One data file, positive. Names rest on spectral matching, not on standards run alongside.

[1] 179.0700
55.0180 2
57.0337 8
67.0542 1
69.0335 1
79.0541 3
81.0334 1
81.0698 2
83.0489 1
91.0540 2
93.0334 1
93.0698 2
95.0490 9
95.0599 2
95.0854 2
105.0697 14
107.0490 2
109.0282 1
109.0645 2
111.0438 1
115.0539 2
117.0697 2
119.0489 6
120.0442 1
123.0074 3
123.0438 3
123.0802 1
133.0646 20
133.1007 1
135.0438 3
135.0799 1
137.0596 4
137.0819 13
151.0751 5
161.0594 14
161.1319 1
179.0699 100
C10H11O3+; most likely C10H10O3 as [M+H]+. No structure assigned. Eluted at 0.0 min.
Assigned peaks: 179.0699 C10H11O3+ (precursor); 161.0594 C10H9O2+ loss of H2O; 151.0751 C9H11O2+ loss of CO; 137.0596 C8H9O2+ loss of C2H2O; 135.0799 C9H11O+ loss of CO2; 135.0438 C8H7O2+ loss of C2H4O; 133.0646 C9H9O+ loss of CH2O2; 123.0802 C8H11O+ loss of C2O2; 123.0438 C7H7O2+ loss of C3H4O; 119.0489 C8H7O+ loss of C2H4O2; 117.0697 C9H9+ loss of CH2O3; 115.0539 C9H7+ loss of CH2O2 + H2O; 111.0438 C6H7O2+ loss of C4H4O; 109.0645 C7H9O+ loss of C3H2O2; 109.0282 C6H5O2+ loss of C4H6O; 107.0490 C7H7O+ loss of C3H4O2; 105.0697 C8H9+ loss of C2H2O3; 95.0854 C7H11+ loss of C3O3; 95.0490 C6H7O+ loss of C4H4O2; 93.0698 C7H9+ loss of C3H2O3; 93.0334 C6H5O+ loss of C4H6O2; 91.0540 C7H7+ loss of C3H4O3; 83.0489 C5H7O+ loss of C5H4O2; 81.0698 C6H9+ loss of C4H2O3; 81.0334 C5H5O+ loss of C5H6O2; 79.0541 C6H7+ loss of C4H4O3; 69.0335 C4H5O+ loss of C6H6O2; 67.0542 C5H7+ loss of C5H4O3; 57.0337 C3H5O+ loss of C7H6O2; 55.0180 C3H3O+ loss of C7H8O2

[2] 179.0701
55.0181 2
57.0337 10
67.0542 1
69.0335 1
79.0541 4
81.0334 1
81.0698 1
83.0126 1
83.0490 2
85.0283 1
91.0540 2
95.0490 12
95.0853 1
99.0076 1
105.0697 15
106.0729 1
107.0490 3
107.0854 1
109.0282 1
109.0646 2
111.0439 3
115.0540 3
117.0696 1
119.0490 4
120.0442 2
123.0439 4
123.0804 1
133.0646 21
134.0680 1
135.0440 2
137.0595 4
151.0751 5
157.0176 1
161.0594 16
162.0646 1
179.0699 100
C10H11O3+; most likely C10H10O3 as [M+H]+. No structure assigned. Eluted at 0.4 min.
Assigned peaks: 179.0699 C10H11O3+ (precursor); 161.0594 C10H9O2+ loss of H2O; 151.0751 C9H11O2+ loss of CO; 137.0595 C8H9O2+ loss of C2H2O; 135.0440 C8H7O2+ loss of C2H4O; 133.0646 C9H9O+ loss of CH2O2; 123.0804 C8H11O+ loss of C2O2; 123.0439 C7H7O2+ loss of C3H4O; 119.0490 C8H7O+ loss of C2H4O2; 117.0696 C9H9+ loss of CH2O3; 115.0540 C9H7+ loss of CH2O2 + H2O; 111.0439 C6H7O2+ loss of C4H4O; 109.0646 C7H9O+ loss of C3H2O2; 107.0490 C7H7O+ loss of C3H4O2; 105.0697 C8H9+ loss of C2H2O3; 99.0076 C4H3O3+ loss of C6H8; 95.0853 C7H11+ loss of C3O3; 95.0490 C6H7O+ loss of C4H4O2; 91.0540 C7H7+ loss of C3H4O3; 85.0283 C4H5O2+ loss of C6H6O; 83.0490 C5H7O+ loss of C5H4O2; 81.0698 C6H9+ loss of C4H2O3; 81.0334 C5H5O+ loss of C5H6O2; 79.0541 C6H7+ loss of C4H4O3; 69.0335 C4H5O+ loss of C6H6O2; 57.0337 C3H5O+ loss of C7H6O2; 55.0181 C3H3O+ loss of C7H8O2

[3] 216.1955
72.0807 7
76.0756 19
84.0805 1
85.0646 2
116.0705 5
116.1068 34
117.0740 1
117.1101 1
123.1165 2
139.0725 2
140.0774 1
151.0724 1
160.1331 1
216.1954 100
C12H26NO2+; most likely C12H25NO2 as [M+H]+. No structure assigned. Eluted at 0.5 min.
Chance of each structure for C12H25NO2 [M+H]+: 1-(2-hydroxypropyl)-2,2,6,6-tetramethylpiperidin-4-ol, CC(O)CN1C(C)(C)CC(O)CC1(C)C: 30%; 1-(3-hydroxypropyl)-2,2,6,6-tetramethylpiperidin-4-ol, CC1(C)CC(O)CC(C)(C)N1CCCO (in silico): 8%; 1-(2-methoxyethyl)-2,2,6,6-tetramethylpiperidin-4-ol, COCCN1C(C)(C)CC(O)CC1(C)C: 4%; none of these: 58%
Assigned peaks: 216.1954 C12H26NO2+ (precursor); 123.1165 C9H15+ loss of C3H11NO2; 116.1068 C6H14NO+ loss of C6H12O; 116.0705 C5H10NO2+ loss of C7H16; 85.0646 C5H9O+ loss of C7H17NO; 76.0756 C3H10NO+ loss of C9H16O; 72.0807 C4H10N+ loss of C8H16O2

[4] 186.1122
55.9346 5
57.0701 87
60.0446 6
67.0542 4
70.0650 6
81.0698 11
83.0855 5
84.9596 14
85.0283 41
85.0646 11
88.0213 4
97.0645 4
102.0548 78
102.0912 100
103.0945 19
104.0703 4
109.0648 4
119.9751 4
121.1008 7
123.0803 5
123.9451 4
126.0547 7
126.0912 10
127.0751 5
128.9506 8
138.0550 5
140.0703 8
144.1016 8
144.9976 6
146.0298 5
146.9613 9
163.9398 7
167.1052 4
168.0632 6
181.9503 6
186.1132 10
C9H16NO3+; most likely C9H15NO3 as [M+H]+. No structure assigned. Eluted at 0.6 min.
Assigned peaks: 186.1132 C9H16NO3+ (precursor); 144.1016 C7H14NO2+ loss of C2H2O; 140.0703 C7H10NO2+ loss of C2H6O; 138.0550 C7H8NO2+ loss of C2H8O; 127.0751 C7H11O2+ loss of C2H5NO; 126.0912 C7H12NO+ loss of C2H4O2; 126.0547 C6H8NO2+ loss of C3H8O; 123.0803 C8H11O+ loss of CH5NO2; 109.0648 C7H9O+ loss of C2H7NO2; 104.0703 C4H10NO2+ loss of C5H6O; 102.0912 C5H12NO+ loss of C4H4O2; 102.0548 C4H8NO2+ loss of C5H8O; 85.0646 C5H9O+ loss of C4H7NO2; 85.0283 C4H5O2+ loss of C5H11NO; 83.0855 C6H11+ loss of C3H5NO3; 81.0698 C6H9+ loss of C3H7NO3; 70.0650 C4H8N+ loss of C5H8O3; 60.0446 C2H6NO+ loss of C7H10O2; 57.0701 C4H9+ loss of C5H7NO3

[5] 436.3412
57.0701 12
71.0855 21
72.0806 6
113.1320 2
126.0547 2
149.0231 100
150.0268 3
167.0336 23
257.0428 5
C26H46NO4+; most likely C26H42O4 as [M+NH4]+. No structure assigned. Class: Benzene and substituted derivatives. Eluted at 0.6 min.
Assigned peaks: 167.0336 C8H7O4+; 149.0231 C8H5O3+; 71.0855 C5H11+; 57.0701 C4H9+

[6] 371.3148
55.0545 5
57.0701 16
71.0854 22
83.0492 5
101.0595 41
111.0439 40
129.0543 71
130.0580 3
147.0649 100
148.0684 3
Putatively Di(2-ethylhexyl) adipate (C22H42O4, [M+H]+): CCCCC(CC)COC(=O)CCCCC(=O)OCC(CC)CCCC No standard was run, so an isomer is possible. Eluted at 0.6 min.
Assigned peaks: 147.0649 C6H11O4+; 129.0543 C6H9O3+; 111.0439 C6H7O2+; 101.0595 C5H9O2+; 71.0854 C5H11+; 57.0701 C4H9+; 55.0545 C4H7+

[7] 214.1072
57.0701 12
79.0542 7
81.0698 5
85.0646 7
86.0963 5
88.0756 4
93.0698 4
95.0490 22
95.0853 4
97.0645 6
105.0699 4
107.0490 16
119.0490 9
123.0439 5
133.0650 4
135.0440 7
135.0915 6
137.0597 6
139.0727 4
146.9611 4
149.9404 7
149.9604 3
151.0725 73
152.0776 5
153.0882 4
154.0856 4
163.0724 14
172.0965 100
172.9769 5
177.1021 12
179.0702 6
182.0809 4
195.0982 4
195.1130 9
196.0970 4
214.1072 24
Ion formula C10H16NO4+; adduct and structure open. Eluted at 0.7 min.
Assigned peaks: 214.1072 C10H16NO4+ (precursor); 196.0970 C10H14NO3+ loss of H2O; 182.0809 C9H12NO3+ loss of CH4O; 179.0702 C10H11O3+ loss of H2O + NH3; 172.0965 C8H14NO3+ loss of C2H2O; 154.0856 C8H12NO2+ loss of C2H4O2; 137.0597 C8H9O2+ loss of C2H7NO2; 135.0440 C8H7O2+ loss of C2H9NO2; 123.0439 C7H7O2+ loss of C3H9NO2; 119.0490 C8H7O+ loss of C2H9NO3; 107.0490 C7H7O+ loss of C3H9NO3; 97.0645 C6H9O+ loss of C4H7NO3; 95.0853 C7H11+ loss of C3H5NO4; 95.0490 C6H7O+ loss of C4H9NO3; 85.0646 C5H9O+ loss of C5H7NO3; 81.0698 C6H9+ loss of C4H7NO4; 79.0542 C6H7+ loss of C4H9NO4; 57.0701 C4H9+ loss of C6H7NO4

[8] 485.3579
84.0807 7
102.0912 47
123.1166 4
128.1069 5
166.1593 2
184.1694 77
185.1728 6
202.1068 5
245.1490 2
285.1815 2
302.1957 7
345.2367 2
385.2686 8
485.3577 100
C26H49N2O6+; most likely C26H48N2O6 as [M+H]+. No structure assigned. Class: Piperidines. Eluted at 0.7 min.
Chance of each structure for C26H48N2O6 [M+H]+: CC1(C)CC(OC(=O)CCC(=O)OC2CC(C)(C)N(CCO)C(C)(C)C2)CC(C)(C)N1CCO: 49%; CCON1C(C)(C)CC(OC(=O)CCC(=O)OC2CC(C)(C)N(OCC)C(C)(C)C2)CC1(C)C: 5%; none of these: 46%
Assigned peaks: 485.3577 C26H49N2O6+ (precursor); 385.2686 C20H37N2O5+ loss of C6H12O; 302.1957 C15H28NO5+ loss of C11H21NO; 202.1068 C9H16NO4+; 184.1694 C11H22NO+; 128.1069 C7H14NO+; 123.1166 C9H15+; 102.0912 C5H12NO+; 84.0807 C5H10N+

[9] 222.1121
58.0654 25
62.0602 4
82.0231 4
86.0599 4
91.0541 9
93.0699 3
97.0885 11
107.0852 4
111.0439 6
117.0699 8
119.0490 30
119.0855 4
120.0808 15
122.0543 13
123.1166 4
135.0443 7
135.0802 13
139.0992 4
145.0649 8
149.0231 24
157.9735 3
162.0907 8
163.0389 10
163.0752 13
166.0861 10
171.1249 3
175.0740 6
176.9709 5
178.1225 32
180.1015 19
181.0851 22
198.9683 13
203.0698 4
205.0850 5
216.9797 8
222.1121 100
Ion formula C12H16NO3+; adduct and structure open. Eluted at 0.7 min.
Assigned peaks: 222.1121 C12H16NO3+ (precursor); 205.0850 C12H13O3+ loss of NH3; 181.0851 C10H13O3+ loss of C2H3N; 180.1015 C10H14NO2+ loss of C2H2O; 178.1225 C11H16NO+ loss of CO2; 166.0861 C9H12NO2+ loss of C3H4O; 163.0752 C10H11O2+ loss of C2H5NO; 163.0389 C9H7O3+ loss of C3H9N; 162.0907 C10H12NO+ loss of C2H4O2; 149.0231 C8H5O3+ loss of C4H11N; 145.0649 C10H9O+ loss of C2H7NO2; 135.0802 C9H11O+ loss of C3H5NO2; 135.0443 C8H7O2+ loss of C4H9NO; 123.1166 C9H15+ loss of C3HNO3; 119.0855 C9H11+ loss of C3H5NO3; 119.0490 C8H7O+ loss of C4H9NO2; 117.0699 C9H9+ loss of C3H7NO3; 111.0439 C6H7O2+ loss of C6H9NO; 107.0852 C8H11+ loss of C4H5NO3; 93.0699 C7H9+ loss of C5H7NO3; 91.0541 C7H7+ loss of C5H9NO3

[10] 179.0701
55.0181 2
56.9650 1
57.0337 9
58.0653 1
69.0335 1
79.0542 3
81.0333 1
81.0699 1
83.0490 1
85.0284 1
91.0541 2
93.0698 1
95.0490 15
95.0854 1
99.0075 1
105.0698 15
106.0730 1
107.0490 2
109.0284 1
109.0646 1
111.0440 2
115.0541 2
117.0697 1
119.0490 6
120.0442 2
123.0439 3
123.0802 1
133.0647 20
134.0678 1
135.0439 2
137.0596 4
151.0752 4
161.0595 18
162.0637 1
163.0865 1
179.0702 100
C10H11O3+; most likely C10H10O3 as [M+H]+. No structure assigned. Eluted at 0.8 min.
Assigned peaks: 179.0702 C10H11O3+ (precursor); 161.0595 C10H9O2+ loss of H2O; 151.0752 C9H11O2+ loss of CO; 137.0596 C8H9O2+ loss of C2H2O; 135.0439 C8H7O2+ loss of C2H4O; 133.0647 C9H9O+ loss of CH2O2; 123.0802 C8H11O+ loss of C2O2; 123.0439 C7H7O2+ loss of C3H4O; 119.0490 C8H7O+ loss of C2H4O2; 117.0697 C9H9+ loss of CH2O3; 115.0541 C9H7+ loss of CH2O2 + H2O; 111.0440 C6H7O2+ loss of C4H4O; 109.0646 C7H9O+ loss of C3H2O2; 109.0284 C6H5O2+ loss of C4H6O; 107.0490 C7H7O+ loss of C3H4O2; 105.0698 C8H9+ loss of C2H2O3; 99.0075 C4H3O3+ loss of C6H8; 95.0854 C7H11+ loss of C3O3; 95.0490 C6H7O+ loss of C4H4O2; 91.0541 C7H7+ loss of C3H4O3; 85.0284 C4H5O2+ loss of C6H6O; 83.0490 C5H7O+ loss of C5H4O2; 81.0699 C6H9+ loss of C4H2O3; 81.0333 C5H5O+ loss of C5H6O2; 79.0542 C6H7+ loss of C4H4O3; 69.0335 C4H5O+ loss of C6H6O2; 57.0337 C3H5O+ loss of C7H6O2; 55.0181 C3H3O+ loss of C7H8O2

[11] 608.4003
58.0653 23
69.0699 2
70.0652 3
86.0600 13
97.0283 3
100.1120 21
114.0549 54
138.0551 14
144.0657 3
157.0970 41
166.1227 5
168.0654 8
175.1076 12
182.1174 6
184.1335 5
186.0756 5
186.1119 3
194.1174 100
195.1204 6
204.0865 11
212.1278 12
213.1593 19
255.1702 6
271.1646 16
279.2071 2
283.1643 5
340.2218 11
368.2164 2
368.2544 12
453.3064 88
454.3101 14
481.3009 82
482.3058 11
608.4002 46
C31H54N5O7+; most likely C31H53N5O7 as [M+H]+. No structure assigned. Eluted at 0.8 min.
Chance of each structure for C31H53N5O7 [M+H]+: CCC(C)C1NC(=O)C2CCCN2C(=O)C(C(C)CC)OC(=O)CCNC(=O)C(C)N(C)C(=O)C(C(C)CC)N(C)C1=O: 7%; CCC(C)C1N=C(O)C2CCCN2C(=O)C(CC(C)C)OC(=O)CCN=C(O)C(C)N(C)C(=O)C(C(C)CC)N(C)C1=O: 6%; none of these: 87%
Assigned peaks: 608.4002 C31H54N5O7+ (precursor); 481.3009 C24H41N4O6+ loss of C7H13NO; 453.3064 C23H41N4O5+ loss of C8H13NO2; 368.2544 C19H34N3O4+; 340.2218 C17H30N3O4+; 283.1643 C14H23N2O4+; 271.1646 C13H23N2O4+; 255.1702 C13H23N2O3+; 213.1593 C11H21N2O2+; 212.1278 C11H18NO3+; 204.0865 C8H14NO5+; 194.1174 C11H16NO2+; 186.0756 C8H12NO4+; 184.1335 C10H18NO2+; 182.1174 C10H16NO2+; 175.1076 C7H15N2O3+; 168.0654 C8H10NO3+; 166.1227 C10H16NO+; 157.0970 C7H13N2O2+; 138.0551 C7H8NO2+; 114.0549 C5H8NO2+; 100.1120 C6H14N+; 86.0600 C4H8NO+; 58.0653 C3H8N+

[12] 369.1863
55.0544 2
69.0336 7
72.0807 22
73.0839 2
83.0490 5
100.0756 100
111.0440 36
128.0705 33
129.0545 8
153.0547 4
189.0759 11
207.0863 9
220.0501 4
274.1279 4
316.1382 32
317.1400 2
C14H29N2O9+; most likely C14H25NO9 as [M+NH4]+. No structure assigned. Class: Carboxylic acids and derivatives. Eluted at 0.8 min.
Assigned peaks: 316.1382 C14H22NO7+ loss of 2 H2O + NH3; 207.0863 C8H15O6+ loss of C6H14N2O3; 189.0759 C8H13O5+ loss of C6H16N2O4; 129.0545 C6H9O3+; 128.0705 C6H10NO2+; 111.0440 C6H7O2+; 100.0756 C5H10NO+; 83.0490 C5H7O+; 72.0807 C4H10N+; 69.0336 C4H5O+

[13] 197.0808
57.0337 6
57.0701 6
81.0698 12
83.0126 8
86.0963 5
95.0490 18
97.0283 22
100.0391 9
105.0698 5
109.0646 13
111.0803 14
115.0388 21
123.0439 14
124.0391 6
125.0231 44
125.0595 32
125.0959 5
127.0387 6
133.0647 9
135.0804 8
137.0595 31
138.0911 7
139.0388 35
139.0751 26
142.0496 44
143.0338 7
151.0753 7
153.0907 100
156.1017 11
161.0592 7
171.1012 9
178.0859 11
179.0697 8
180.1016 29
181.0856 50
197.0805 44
Ion formula C10H13O4+; adduct and structure open. Eluted at 0.8 min.
Assigned peaks: 197.0805 C10H13O4+ (precursor); 179.0697 C10H11O3+ loss of H2O; 161.0592 C10H9O2+ loss of 2 H2O; 153.0907 C9H13O2+ loss of CO2; 151.0753 C9H11O2+ loss of CH2O2; 143.0338 C6H7O4+ loss of C4H6; 139.0751 C8H11O2+ loss of C2H2O2; 139.0388 C7H7O3+ loss of C3H6O; 137.0595 C8H9O2+ loss of C2H4O2; 135.0804 C9H11O+ loss of CH2O3; 133.0647 C9H9O+ loss of CH2O2 + H2O; 127.0387 C6H7O3+ loss of C4H6O; 125.0959 C8H13O+ loss of C2O3; 125.0595 C7H9O2+ loss of C3H4O2; 125.0231 C6H5O3+ loss of C4H8O; 123.0439 C7H7O2+ loss of C3H6O2; 115.0388 C5H7O3+ loss of C5H6O; 111.0803 C7H11O+ loss of C3H2O3; 109.0646 C7H9O+ loss of C3H4O3; 105.0698 C8H9+ loss of C2H4O4; 97.0283 C5H5O2+ loss of C5H8O2; 95.0490 C6H7O+ loss of C4H6O3; 83.0126 C4H3O2+ loss of C6H10O2; 81.0698 C6H9+ loss of C4H4O4; 57.0701 C4H9+ loss of C6H4O4; 57.0337 C3H5O+ loss of C7H8O3

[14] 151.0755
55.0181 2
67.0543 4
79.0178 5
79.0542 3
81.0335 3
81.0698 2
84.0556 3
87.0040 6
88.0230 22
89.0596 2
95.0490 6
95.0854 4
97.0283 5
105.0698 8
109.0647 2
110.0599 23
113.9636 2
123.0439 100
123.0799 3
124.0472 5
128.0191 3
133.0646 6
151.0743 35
Ion formula C9H11O2+; adduct and structure open. Eluted at 0.8 min.
Assigned peaks: 151.0743 C9H11O2+ (precursor); 133.0646 C9H9O+ loss of H2O; 123.0439 C7H7O2+ loss of C2H4; 105.0698 C8H9+ loss of CH2O2; 97.0283 C5H5O2+ loss of C4H6; 95.0490 C6H7O+ loss of C3H4O; 79.0178 C5H3O+ loss of C4H8O

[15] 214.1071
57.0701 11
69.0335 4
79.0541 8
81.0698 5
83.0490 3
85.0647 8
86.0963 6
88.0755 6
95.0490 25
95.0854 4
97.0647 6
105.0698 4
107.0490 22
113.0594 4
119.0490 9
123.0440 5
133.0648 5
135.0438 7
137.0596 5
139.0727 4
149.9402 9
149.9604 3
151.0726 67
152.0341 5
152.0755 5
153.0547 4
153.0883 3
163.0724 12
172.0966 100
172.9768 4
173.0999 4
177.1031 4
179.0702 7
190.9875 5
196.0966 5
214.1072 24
Ion formula C10H16NO4+; adduct and structure open. Eluted at 0.9 min.
Assigned peaks: 214.1072 C10H16NO4+ (precursor); 196.0966 C10H14NO3+ loss of H2O; 179.0702 C10H11O3+ loss of H2O + NH3; 172.0966 C8H14NO3+ loss of C2H2O; 153.0547 C8H9O3+ loss of C2H7NO; 152.0341 C7H6NO3+ loss of C3H10O; 137.0596 C8H9O2+ loss of C2H7NO2; 135.0438 C8H7O2+ loss of C2H9NO2; 133.0648 C9H9O+ loss of CH7NO3; 123.0440 C7H7O2+ loss of C3H9NO2; 119.0490 C8H7O+ loss of C2H9NO3; 113.0594 C6H9O2+ loss of C4H7NO2; 107.0490 C7H7O+ loss of C3H9NO3; 105.0698 C8H9+ loss of C2H7NO4; 97.0647 C6H9O+ loss of C4H7NO3; 95.0854 C7H11+ loss of C3H5NO4; 95.0490 C6H7O+ loss of C4H9NO3; 85.0647 C5H9O+ loss of C5H7NO3; 81.0698 C6H9+ loss of C4H7NO4; 79.0541 C6H7+ loss of C4H9NO4; 69.0335 C4H5O+ loss of C6H11NO3; 57.0701 C4H9+ loss of C6H7NO4

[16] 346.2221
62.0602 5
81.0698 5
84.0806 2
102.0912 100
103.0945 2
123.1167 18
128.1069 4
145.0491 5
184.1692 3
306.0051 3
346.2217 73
C17H32NO6+; most likely C17H31NO6 as [M+H]+. No structure assigned. Eluted at 0.9 min.
Chance of each structure for C17H31NO6 [M+H]+: CC1(C)CC(OC(=O)CCC(=O)OCCO)CC(C)(C)N1CCO (in silico): 16%; CC1(C)CC(OCCOC(=O)CCC(=O)O)CC(C)(C)N1CCO (in silico): 5%; none of these: 79%
Assigned peaks: 346.2217 C17H32NO6+ (precursor); 145.0491 C6H9O4+; 128.1069 C7H14NO+; 123.1167 C9H15+; 102.0912 C5H12NO+; 81.0698 C6H9+; 62.0602 C2H8NO+

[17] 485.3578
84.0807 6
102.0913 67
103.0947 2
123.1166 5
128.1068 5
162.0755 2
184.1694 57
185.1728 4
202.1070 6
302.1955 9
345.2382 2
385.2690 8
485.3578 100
C26H49N2O6+; most likely C26H48N2O6 as [M+H]+. No structure assigned. Class: Piperidines. Eluted at 0.9 min.
Chance of each structure for C26H48N2O6 [M+H]+: CC1(C)CC(OC(=O)CCC(=O)OC2CC(C)(C)N(CCO)C(C)(C)C2)CC(C)(C)N1CCO: 49%; CCON1C(C)(C)CC(OC(=O)CCC(=O)OC2CC(C)(C)N(OCC)C(C)(C)C2)CC1(C)C: 5%; none of these: 46%
Assigned peaks: 485.3578 C26H49N2O6+ (precursor); 385.2690 C20H37N2O5+ loss of C6H12O; 302.1955 C15H28NO5+ loss of C11H21NO; 202.1070 C9H16NO4+; 184.1694 C11H22NO+; 128.1068 C7H14NO+; 123.1166 C9H15+; 102.0913 C5H12NO+; 84.0807 C5H10N+

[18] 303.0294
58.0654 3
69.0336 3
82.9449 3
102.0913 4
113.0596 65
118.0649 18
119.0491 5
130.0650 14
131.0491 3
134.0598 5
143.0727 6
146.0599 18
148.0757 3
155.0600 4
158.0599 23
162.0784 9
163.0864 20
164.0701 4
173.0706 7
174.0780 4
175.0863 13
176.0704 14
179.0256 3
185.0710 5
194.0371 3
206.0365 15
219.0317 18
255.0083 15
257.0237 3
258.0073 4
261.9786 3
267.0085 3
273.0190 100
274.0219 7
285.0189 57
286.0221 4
C12H13Cl2N2O3+; most likely C12H12Cl2N2O3 as [M+H]+. No structure assigned. Eluted at 0.9 min.
Assigned peaks: 285.0189 C12H11Cl2N2O2+ loss of H2O; 273.0190 C11H11Cl2N2O2+ loss of CH2O; 258.0073 C11H10Cl2NO2+ loss of CH3NO; 255.0083 C11H9Cl2N2O+ loss of CH4O2; 219.0317 C11H8ClN2O+ loss of CH5ClO2; 206.0365 C11H9ClNO+ loss of CH4ClNO2; 185.0710 C11H9N2O+ loss of CH4Cl2O2; 176.0704 C10H10NO2+ loss of C2H3Cl2NO; 175.0863 C10H11N2O+ loss of C2H2Cl2O2; 173.0706 C10H9N2O+ loss of C2H4Cl2O2; 164.0701 C9H10NO2+ loss of C3H3Cl2NO; 163.0864 C9H11N2O+ loss of C3H2Cl2O2; 158.0599 C10H8NO+ loss of C2H5Cl2NO2; 146.0599 C9H8NO+ loss of C3H5Cl2NO2; 134.0598 C8H8NO+ loss of C4H5Cl2NO2; 130.0650 C9H8N+ loss of C3H5Cl2NO3; 119.0491 C8H7O+ loss of C4H6Cl2N2O2; 118.0649 C8H8N+ loss of C4H5Cl2NO3; 113.0596 C6H9O2+ loss of C6H4Cl2N2O

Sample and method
Organism or sample type: Alternaria
Mass spectrometer: Q Exactive
Run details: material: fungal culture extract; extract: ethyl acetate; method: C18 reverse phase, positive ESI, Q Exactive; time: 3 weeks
Study: Chemical and Genetic Fungal Diversity
Keywords: LCMS, ALTERNARIA
